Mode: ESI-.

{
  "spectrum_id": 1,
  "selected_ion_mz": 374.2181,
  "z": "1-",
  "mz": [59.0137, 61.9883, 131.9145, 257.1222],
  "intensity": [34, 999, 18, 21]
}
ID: Composition C18H32NO7-; not identified further. CE 27.5.

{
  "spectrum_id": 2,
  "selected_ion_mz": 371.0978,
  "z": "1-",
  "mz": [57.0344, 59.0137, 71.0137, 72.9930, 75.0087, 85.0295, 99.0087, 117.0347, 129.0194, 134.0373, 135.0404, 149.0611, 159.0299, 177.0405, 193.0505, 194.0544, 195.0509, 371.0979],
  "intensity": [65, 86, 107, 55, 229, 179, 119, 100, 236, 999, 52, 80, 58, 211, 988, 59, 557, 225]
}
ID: Composition C16H19O10-; not identified further. CE 27.5.
Peaks: 371.0979 precursor; 195.0509 C6H11O7- loss of C10H8O3; 193.0505 C10H9O4- loss of C6H10O6; 177.0405 C6H9O6- loss of C10H10O4; 159.0299 C6H7O5-; 149.0611 C9H9O2-; 134.0373 C8H6O2-•; 129.0194 C5H5O4-; 117.0347 C8H5O-; 99.0087 C4H3O3-; 85.0295 C4H5O2-; 75.0087 C2H3O3-; 72.9930 C2HO3-; 71.0137 C3H3O2-; 59.0137 C2H3O2-; 57.0344 C3H5O-

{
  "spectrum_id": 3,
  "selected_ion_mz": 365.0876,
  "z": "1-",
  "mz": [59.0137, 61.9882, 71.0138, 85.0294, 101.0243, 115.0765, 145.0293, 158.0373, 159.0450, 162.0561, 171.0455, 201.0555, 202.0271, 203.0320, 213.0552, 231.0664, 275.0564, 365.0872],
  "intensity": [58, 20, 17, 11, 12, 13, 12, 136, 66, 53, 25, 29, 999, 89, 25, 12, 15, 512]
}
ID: Neutral formula C17H18O9 ([M-H]-); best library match 1-hydroxy-4-[(2S,3R,4S,5S,6R)-3,4,5-trihydroxy-6-(hydroxymethyl)oxan-2-yl]oxynaphthalene-2-carboxylic acid, SMILES O=C(O)c1cc(OC2OC(CO)C(O)C(O)C2O)c2ccccc2c1O. Regioisomers cannot be ruled out by MS2. Class: Organic oxygen compounds / Organooxygen compounds. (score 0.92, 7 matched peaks). CE 27.5.
Peaks: 365.0872 precursor; 231.0664 C13H11O4- loss of C4H6O5; 213.0552 C13H9O3- loss of C4H8O6; 202.0271 C11H6O4-•; 201.0555 C12H9O3- loss of C5H8O6; 171.0455 C11H7O2- loss of C6H10O7; 159.0450 C10H7O2-; 158.0373 C10H6O2-•

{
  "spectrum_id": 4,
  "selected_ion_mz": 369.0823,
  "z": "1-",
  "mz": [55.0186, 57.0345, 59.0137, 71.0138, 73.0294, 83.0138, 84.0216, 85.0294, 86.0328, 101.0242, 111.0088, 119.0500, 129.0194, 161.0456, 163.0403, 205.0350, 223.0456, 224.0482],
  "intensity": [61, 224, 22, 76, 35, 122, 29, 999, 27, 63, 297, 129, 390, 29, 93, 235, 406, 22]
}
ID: Likely formula C16H18O10 ([M-H]-, ion C16H17O10-). CE 27.5.
Ranked candidates for C16H18O10 [M-H]-: 0.09 COC(C(O)C(=O)O)C(O)C(OC(=O)C=Cc1ccc(O)cc1)C(=O)O (in silico); 0.04 COC(C(OC(=O)C=Cc1ccc(O)cc1)C(=O)O)C(O)C(O)C(=O)O (in silico); 0.87 none of these
Peaks: 223.0456 C7H11O8- loss of C9H6O2; 205.0350 C7H9O7- loss of C9H8O3; 163.0403 C9H7O3-; 129.0194 C5H5O4-; 119.0500 C8H7O-; 111.0088 C5H3O3-; 101.0242 C4H5O3-; 85.0294 C4H5O2-; 83.0138 C4H3O2-; 71.0138 C3H3O2-; 57.0345 C3H5O-; 55.0186 C3H3O-

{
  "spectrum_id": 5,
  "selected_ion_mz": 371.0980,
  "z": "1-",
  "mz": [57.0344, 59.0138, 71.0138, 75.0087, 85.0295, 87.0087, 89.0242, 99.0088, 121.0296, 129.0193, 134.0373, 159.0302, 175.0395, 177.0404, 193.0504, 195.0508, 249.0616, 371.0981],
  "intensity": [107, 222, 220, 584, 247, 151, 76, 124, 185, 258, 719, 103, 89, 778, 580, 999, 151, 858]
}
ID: Composition C16H19O10-; not identified further. CE 27.5.
Peaks: 371.0981 precursor; 249.0616 C9H13O8- loss of C7H6O2; 195.0508 C6H11O7- loss of C10H8O3; 193.0504 C10H9O4- loss of C6H10O6; 177.0404 C6H9O6- loss of C10H10O4; 175.0395 C10H7O3- loss of C6H12O7; 159.0302 C6H7O5-; 134.0373 C8H6O2-•; 129.0193 C5H5O4-; 121.0296 C7H5O2-; 99.0088 C4H3O3-; 89.0242 C3H5O3-; 87.0087 C3H3O3-; 85.0295 C4H5O2-; 75.0087 C2H3O3-; 71.0138 C3H3O2-; 59.0138 C2H3O2-; 57.0344 C3H5O-

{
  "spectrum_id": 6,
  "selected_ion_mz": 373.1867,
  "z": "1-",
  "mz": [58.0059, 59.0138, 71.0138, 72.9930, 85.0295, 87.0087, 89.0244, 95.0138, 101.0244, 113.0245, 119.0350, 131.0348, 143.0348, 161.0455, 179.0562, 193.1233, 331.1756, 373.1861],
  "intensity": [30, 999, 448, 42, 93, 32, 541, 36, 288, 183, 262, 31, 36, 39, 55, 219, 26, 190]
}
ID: Putatively 2-[2-[(Z)-pent-2-enyl]-3-[3,4,5-trihydroxy-6-(hydroxymethyl)oxan-2-yl]oxycyclopentyl]acetic acid (C18H30O8, [M-H]-): CCC=CCC1C(CC(=O)O)CCC1OC1OC(CO)C(O)C(O)C1O No standard was run, so an isomer is possible. (Lipids and lipid-like molecules > Fatty Acyls). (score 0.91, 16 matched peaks). CE 27.5.
Peaks: 373.1861 precursor; 193.1233 C12H17O2- loss of C6H12O6; 143.0348 C6H7O4-; 131.0348 C5H7O4-; 119.0350 C4H7O4-; 113.0245 C5H5O3-; 101.0244 C4H5O3-; 95.0138 C5H3O2-; 89.0244 C3H5O3-; 87.0087 C3H3O3-; 85.0295 C4H5O2-; 72.9930 C2HO3-; 71.0138 C3H3O2-; 59.0138 C2H3O2-

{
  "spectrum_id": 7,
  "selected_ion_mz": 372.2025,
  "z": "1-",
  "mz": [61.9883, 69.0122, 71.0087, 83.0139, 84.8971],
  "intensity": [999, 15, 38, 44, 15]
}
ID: Composition C18H30NO7-; not identified further. CE 27.5.
Peaks: 83.0139 C4H3O2-

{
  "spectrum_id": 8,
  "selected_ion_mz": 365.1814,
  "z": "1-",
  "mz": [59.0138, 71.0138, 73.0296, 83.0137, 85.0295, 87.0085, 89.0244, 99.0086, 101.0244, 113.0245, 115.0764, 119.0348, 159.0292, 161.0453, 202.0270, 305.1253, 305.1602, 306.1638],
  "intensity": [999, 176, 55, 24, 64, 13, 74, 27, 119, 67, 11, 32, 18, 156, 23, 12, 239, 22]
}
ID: Composition C16H29O9-; not identified further. Likely class: Fatty Acyls. CE 27.5.
Peaks: 305.1602 C14H25O7- loss of C2H4O2; 161.0453 C6H9O5-; 113.0245 C5H5O3-; 101.0244 C4H5O3-; 89.0244 C3H5O3-; 85.0295 C4H5O2-; 73.0296 C3H5O2-; 71.0138 C3H3O2-; 59.0138 C2H3O2-

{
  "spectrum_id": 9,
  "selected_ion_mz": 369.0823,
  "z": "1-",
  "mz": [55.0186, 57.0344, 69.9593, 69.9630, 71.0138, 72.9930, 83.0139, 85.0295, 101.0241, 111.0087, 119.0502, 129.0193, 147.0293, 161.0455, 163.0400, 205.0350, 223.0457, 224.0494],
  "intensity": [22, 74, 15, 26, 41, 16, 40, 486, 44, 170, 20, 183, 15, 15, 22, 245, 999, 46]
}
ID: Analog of Coumaroyl + C6H9O8 (O=C(C=Cc1ccc(O)cc1)OC(C(=O)O)C(O)C(O)C(O)C(=O)O); mass difference +14.0157, +CH2. That gives C16H18O10 ([M-H]-). The scaffold is a hypothesis. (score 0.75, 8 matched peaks). CE 27.5.
Peaks: 223.0457 C7H11O8- loss of C9H6O2; 205.0350 C7H9O7- loss of C9H8O3; 163.0400 C9H7O3-; 147.0293 C5H7O5-; 129.0193 C5H5O4-; 119.0502 C8H7O-; 85.0295 C4H5O2-

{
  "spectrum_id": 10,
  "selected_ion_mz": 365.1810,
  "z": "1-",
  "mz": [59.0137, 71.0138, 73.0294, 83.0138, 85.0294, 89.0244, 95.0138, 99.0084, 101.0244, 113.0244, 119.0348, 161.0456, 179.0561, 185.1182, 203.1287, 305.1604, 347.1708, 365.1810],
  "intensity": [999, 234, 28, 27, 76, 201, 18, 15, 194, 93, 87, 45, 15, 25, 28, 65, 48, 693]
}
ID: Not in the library, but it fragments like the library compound (CC1=C(COC2OC(CO)C(O)C(O)C2O)C(C(CO)C(=O)O)CC1) offset by +4.0313 = +H4. That gives C16H30O9 ([M-H]-). Suggests four more hydrogens. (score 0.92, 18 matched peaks). CE 27.5.
Peaks: 365.1810 precursor; 347.1708 C16H27O8- loss of H2O; 185.1182 C10H17O3- loss of C6H12O6; 179.0561 C6H11O6- loss of C10H18O3; 161.0456 C6H9O5-; 119.0348 C4H7O4-; 113.0244 C5H5O3-; 101.0244 C4H5O3-; 95.0138 C5H3O2-; 89.0244 C3H5O3-; 85.0294 C4H5O2-; 83.0138 C4H3O2-; 73.0294 C3H5O2-; 71.0138 C3H3O2-; 59.0137 C2H3O2-

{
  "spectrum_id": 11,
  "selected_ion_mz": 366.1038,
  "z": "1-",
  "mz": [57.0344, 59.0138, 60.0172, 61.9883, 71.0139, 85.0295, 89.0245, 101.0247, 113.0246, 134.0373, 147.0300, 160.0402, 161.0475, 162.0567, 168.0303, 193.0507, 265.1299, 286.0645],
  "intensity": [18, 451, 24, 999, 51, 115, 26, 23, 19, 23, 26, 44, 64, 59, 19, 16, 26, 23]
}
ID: Level 4: C13H20NO11-. CE 27.5.
Peaks: 162.0567 C9H8NO2-; 160.0402 C9H6NO2-; 85.0295 C4H5O2-; 71.0139 C3H3O2-; 59.0138 C2H3O2-

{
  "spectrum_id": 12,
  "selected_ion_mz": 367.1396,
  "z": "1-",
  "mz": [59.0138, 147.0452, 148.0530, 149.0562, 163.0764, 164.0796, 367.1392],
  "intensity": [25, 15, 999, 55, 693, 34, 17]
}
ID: Likely formula C18H24O8 ([M-H]-, ion C18H23O8-). CE 27.5.
Peaks: 367.1392 precursor; 163.0764 C10H11O2-; 148.0530 C9H8O2-•

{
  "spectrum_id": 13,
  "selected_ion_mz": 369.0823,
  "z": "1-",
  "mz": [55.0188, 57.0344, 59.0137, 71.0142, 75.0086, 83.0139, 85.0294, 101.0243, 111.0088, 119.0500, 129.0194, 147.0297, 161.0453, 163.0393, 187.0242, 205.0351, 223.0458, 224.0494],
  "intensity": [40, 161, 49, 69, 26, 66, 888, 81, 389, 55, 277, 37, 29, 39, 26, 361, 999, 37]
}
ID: Likely formula C16H18O10 ([M-H]-, ion C16H17O10-). CE 27.5.
Ranked candidates for C16H18O10 [M-H]-: 0.09 COC(C(O)C(=O)O)C(O)C(OC(=O)C=Cc1ccc(O)cc1)C(=O)O (in silico); 0.04 COC(C(OC(=O)C=Cc1ccc(O)cc1)C(=O)O)C(O)C(O)C(=O)O (in silico); 0.87 none of these
Peaks: 223.0458 C7H11O8- loss of C9H6O2; 205.0351 C7H9O7- loss of C9H8O3; 129.0194 C5H5O4-; 119.0500 C8H7O-; 111.0088 C5H3O3-; 101.0243 C4H5O3-; 85.0294 C4H5O2-; 83.0139 C4H3O2-; 71.0142 C3H3O2-; 59.0137 C2H3O2-; 57.0344 C3H5O-; 55.0188 C3H3O-

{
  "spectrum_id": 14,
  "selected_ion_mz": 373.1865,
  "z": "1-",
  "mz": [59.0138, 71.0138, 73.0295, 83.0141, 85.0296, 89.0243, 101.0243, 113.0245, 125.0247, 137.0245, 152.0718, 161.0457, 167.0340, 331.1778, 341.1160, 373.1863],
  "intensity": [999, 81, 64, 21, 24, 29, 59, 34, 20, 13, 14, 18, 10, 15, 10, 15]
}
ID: Likely formula C18H30O8 ([M-H]-, ion C18H29O8-). CE 27.5.
Peaks: 373.1863 precursor; 101.0243 C4H5O3-; 73.0295 C3H5O2-; 71.0138 C3H3O2-; 59.0138 C2H3O2-

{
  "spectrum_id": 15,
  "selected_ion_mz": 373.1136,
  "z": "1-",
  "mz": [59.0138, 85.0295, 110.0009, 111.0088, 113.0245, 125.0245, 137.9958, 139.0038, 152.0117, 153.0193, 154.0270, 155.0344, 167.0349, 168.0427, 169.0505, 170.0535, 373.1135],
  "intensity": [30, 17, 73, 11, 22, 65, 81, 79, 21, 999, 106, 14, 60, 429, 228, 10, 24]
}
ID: Likely formula C16H22O10 ([M-H]-, ion C16H21O10-). Likely class: Organooxygen compounds. CE 27.5.
Peaks: 373.1135 precursor; 169.0505 C8H9O4-; 168.0427 C8H8O4-•; 167.0349 C8H7O4-; 154.0270 C7H6O4-•; 153.0193 C7H5O4-; 125.0245 C6H5O3-

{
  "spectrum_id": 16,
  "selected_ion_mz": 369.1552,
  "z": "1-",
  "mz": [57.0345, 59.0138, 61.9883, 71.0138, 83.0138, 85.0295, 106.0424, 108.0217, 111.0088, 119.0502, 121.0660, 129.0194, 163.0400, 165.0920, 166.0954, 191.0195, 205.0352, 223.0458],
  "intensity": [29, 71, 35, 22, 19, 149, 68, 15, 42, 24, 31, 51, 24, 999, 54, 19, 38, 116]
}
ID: Likely formula C18H26O8 ([M-H]-, ion C18H25O8-). CE 27.5.
Peaks: 223.0458 C7H11O8- loss of C11H14; 165.0920 C10H13O2-; 129.0194 C5H5O4-; 111.0088 C5H3O3-; 85.0295 C4H5O2-; 59.0138 C2H3O2-

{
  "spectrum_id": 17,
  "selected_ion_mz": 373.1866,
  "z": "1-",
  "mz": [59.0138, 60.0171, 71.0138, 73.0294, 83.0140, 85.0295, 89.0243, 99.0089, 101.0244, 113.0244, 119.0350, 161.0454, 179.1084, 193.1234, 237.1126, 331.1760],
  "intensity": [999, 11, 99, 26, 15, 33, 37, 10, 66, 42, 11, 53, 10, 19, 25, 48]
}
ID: Likely formula C18H30O8 ([M-H]-, ion C18H29O8-). CE 27.5.
Peaks: 331.1760 C16H27O7- loss of C2H2O; 161.0454 C6H9O5-; 113.0244 C5H5O3-; 101.0244 C4H5O3-; 71.0138 C3H3O2-; 59.0138 C2H3O2-

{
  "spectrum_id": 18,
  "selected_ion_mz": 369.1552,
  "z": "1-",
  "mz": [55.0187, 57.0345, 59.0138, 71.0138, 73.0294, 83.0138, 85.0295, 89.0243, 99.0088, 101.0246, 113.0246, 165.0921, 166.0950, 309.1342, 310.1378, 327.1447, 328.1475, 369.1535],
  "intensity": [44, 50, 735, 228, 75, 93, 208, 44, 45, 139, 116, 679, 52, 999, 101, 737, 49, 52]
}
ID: Composition C18H25O8-; not identified further. CE 27.5.
Peaks: 369.1535 precursor; 327.1447 C16H23O7- loss of C2H2O; 309.1342 C16H21O6- loss of C2H4O2; 165.0921 C10H13O2-; 113.0246 C5H5O3-; 101.0246 C4H5O3-; 99.0088 C4H3O3-; 89.0243 C3H5O3-; 85.0295 C4H5O2-; 83.0138 C4H3O2-; 73.0294 C3H5O2-; 71.0138 C3H3O2-; 59.0138 C2H3O2-; 57.0345 C3H5O-; 55.0187 C3H3O-

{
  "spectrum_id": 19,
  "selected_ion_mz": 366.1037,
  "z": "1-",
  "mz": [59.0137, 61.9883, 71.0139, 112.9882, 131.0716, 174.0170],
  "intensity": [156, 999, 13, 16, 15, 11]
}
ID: Formula only (level 4): ion C13H20NO11-; adduct uncertain. CE 27.5.
Peaks: 59.0137 C2H3O2-

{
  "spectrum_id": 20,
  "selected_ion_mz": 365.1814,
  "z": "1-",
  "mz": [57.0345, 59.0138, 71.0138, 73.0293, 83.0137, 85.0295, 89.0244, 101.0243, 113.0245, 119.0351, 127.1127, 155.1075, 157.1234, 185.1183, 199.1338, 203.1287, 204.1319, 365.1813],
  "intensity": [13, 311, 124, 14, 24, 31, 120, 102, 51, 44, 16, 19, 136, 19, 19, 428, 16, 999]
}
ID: Likely formula C16H30O9 ([M-H]-, ion C16H29O9-). CE 27.5.
Peaks: 365.1813 precursor; 203.1287 C10H19O4- loss of C6H10O5; 199.1338 C11H19O3- loss of C5H10O6; 185.1183 C10H17O3- loss of C6H12O6; 157.1234 C9H17O2-; 155.1075 C9H15O2-; 119.0351 C4H7O4-; 113.0245 C5H5O3-; 101.0243 C4H5O3-; 89.0244 C3H5O3-; 85.0295 C4H5O2-; 83.0137 C4H3O2-; 71.0138 C3H3O2-; 59.0138 C2H3O2-

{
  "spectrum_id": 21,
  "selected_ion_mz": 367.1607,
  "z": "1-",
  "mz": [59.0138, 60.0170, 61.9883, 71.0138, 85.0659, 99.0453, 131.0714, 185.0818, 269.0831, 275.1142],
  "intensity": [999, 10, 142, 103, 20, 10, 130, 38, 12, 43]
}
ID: Composition C15H27O10-; not identified further. CE 27.5.
Peaks: 275.1142 C12H19O7- loss of C3H8O3; 131.0714 C6H11O3-; 71.0138 C3H3O2-; 59.0138 C2H3O2-

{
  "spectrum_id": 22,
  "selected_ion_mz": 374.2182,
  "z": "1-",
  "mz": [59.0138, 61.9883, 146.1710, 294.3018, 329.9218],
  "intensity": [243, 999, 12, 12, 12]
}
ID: Composition C18H32NO7-; not identified further. CE 27.5.
Peaks: 59.0138 C2H3O2-

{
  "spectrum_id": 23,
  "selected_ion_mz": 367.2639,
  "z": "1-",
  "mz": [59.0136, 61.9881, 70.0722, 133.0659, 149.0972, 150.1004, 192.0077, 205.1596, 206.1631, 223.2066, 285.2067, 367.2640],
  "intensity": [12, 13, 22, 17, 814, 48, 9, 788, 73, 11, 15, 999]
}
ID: Likely formula C25H36O2 ([M-H]-, ion C25H35O2-). Likely class: Benzene and substituted derivatives. CE 27.5.
Ranked candidates for C25H36O2 [M-H]-: 0.18 CC(C)(C)CC(C)(C)c1ccc(O)c(Cc2cc(C(C)(C)C)ccc2O)c1 (in silico); 0.04 CC(C)(C)c1cc(Cc2cccc(C(C)(C)C)c2O)c(O)c(C(C)(C)C)c1; 0.03 CC(C)(C)c1ccc(O)c(Cc2cc(C(C)(C)C)cc(C(C)(C)C)c2O)c1 (in silico); 0.75 none of these
Peaks: 367.2640 precursor; 205.1596 C14H21O- loss of C11H14O; 149.0972 C10H13O-

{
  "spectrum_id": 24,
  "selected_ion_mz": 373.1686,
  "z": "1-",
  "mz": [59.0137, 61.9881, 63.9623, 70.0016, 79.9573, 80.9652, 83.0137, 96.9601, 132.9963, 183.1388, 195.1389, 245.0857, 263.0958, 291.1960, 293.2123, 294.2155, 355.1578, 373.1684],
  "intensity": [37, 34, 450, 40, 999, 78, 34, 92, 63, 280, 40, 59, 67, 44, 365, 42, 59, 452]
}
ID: Likely formula C18H30O6S ([M-H]-, ion C18H29O6S-). CE 27.5.
Peaks: 373.1684 precursor; 293.2123 C18H29O3- loss of SO3; 263.0958 C11H19O5S- loss of C7H10O; 245.0857 C11H17O4S- loss of C7H12O2; 195.1389 C12H19O2- loss of C6H10O4S; 183.1388 C11H19O2- loss of C7H10O4S; 132.9963 C4H5O3S-; 96.9601 HO4S-; 80.9652 HO3S-

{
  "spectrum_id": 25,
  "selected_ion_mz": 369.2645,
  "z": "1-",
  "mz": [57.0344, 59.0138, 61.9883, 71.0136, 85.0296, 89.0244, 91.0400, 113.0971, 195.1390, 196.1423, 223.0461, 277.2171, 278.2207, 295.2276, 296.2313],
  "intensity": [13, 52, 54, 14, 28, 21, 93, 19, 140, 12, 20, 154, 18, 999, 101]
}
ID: Composition C21H37O5-; not identified further. CE 27.5.
Peaks: 295.2276 C18H31O3- loss of C3H6O2; 277.2171 C18H29O2- loss of C3H8O3; 195.1390 C12H19O2- loss of C9H18O3; 91.0400 C3H7O3-; 59.0138 C2H3O2-

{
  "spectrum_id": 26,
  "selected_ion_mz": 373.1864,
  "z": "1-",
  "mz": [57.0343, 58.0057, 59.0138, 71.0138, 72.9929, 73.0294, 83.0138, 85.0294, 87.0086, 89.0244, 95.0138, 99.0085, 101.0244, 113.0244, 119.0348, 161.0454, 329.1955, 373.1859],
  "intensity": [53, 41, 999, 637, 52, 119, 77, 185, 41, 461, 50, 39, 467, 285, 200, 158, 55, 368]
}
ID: C18H30O8, [M-H]-: 2-[2-[(Z)-pent-2-enyl]-3-[3,4,5-trihydroxy-6-(hydroxymethyl)oxan-2-yl]oxycyclopentyl]acetic acid or an isomer (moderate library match). CCC=CCC1C(CC(=O)O)CCC1OC1OC(CO)C(O)C(O)C1O. Belongs to Lipids and lipid-like molecules / Fatty Acyls. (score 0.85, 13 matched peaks). CE 27.5.
Peaks: 373.1859 precursor; 119.0348 C4H7O4-; 113.0244 C5H5O3-; 101.0244 C4H5O3-; 95.0138 C5H3O2-; 89.0244 C3H5O3-; 87.0086 C3H3O3-; 85.0294 C4H5O2-; 83.0138 C4H3O2-; 73.0294 C3H5O2-; 72.9929 C2HO3-; 71.0138 C3H3O2-; 59.0138 C2H3O2-; 57.0343 C3H5O-

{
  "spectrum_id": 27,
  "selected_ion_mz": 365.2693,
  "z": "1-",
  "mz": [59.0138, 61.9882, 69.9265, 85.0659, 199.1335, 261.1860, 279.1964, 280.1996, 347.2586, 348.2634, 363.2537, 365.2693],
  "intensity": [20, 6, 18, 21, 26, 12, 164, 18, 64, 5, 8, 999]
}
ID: Composition C22H37O4-; not identified further. CE 27.5.
Peaks: 365.2693 precursor; 347.2586 C22H35O3- loss of H2O; 279.1964 C17H27O3- loss of C5H10O; 261.1860 C17H25O2- loss of C5H12O2; 199.1335 C11H19O3- loss of C11H18O; 85.0659 C5H9O-; 59.0138 C2H3O2-

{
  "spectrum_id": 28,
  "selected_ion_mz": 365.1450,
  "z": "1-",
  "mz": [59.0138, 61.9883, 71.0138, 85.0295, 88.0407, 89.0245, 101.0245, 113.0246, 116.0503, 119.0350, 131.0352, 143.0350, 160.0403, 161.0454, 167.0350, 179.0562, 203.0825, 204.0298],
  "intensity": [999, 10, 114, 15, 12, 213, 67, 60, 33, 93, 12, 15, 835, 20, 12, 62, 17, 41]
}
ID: Composition C15H25O10-; not identified further. CE 27.5.
Peaks: 179.0562 C6H11O6- loss of C9H14O4; 119.0350 C4H7O4-; 113.0246 C5H5O3-; 101.0245 C4H5O3-; 89.0245 C3H5O3-; 71.0138 C3H3O2-; 59.0138 C2H3O2-

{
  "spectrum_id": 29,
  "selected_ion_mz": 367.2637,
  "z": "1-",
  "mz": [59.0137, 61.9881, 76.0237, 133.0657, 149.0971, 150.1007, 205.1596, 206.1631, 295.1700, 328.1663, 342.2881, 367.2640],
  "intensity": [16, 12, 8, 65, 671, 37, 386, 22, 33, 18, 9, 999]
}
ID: Likely formula C25H36O2 ([M-H]-, ion C25H35O2-). Likely class: Benzene and substituted derivatives. CE 27.5.
Ranked candidates for C25H36O2 [M-H]-: 0.18 CC(C)(C)CC(C)(C)c1ccc(O)c(Cc2cc(C(C)(C)C)ccc2O)c1 (in silico); 0.04 CC(C)(C)c1cc(Cc2cccc(C(C)(C)C)c2O)c(O)c(C(C)(C)C)c1; 0.03 CC(C)(C)c1ccc(O)c(Cc2cc(C(C)(C)C)cc(C(C)(C)C)c2O)c1 (in silico); 0.75 none of these
Peaks: 367.2640 precursor; 295.1700 C20H23O2- loss of C5H12; 205.1596 C14H21O- loss of C11H14O; 149.0971 C10H13O-; 133.0657 C9H9O-

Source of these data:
Organism listed for the study: Robinia pseudoacacia
MS platform: Q Exactive
Project: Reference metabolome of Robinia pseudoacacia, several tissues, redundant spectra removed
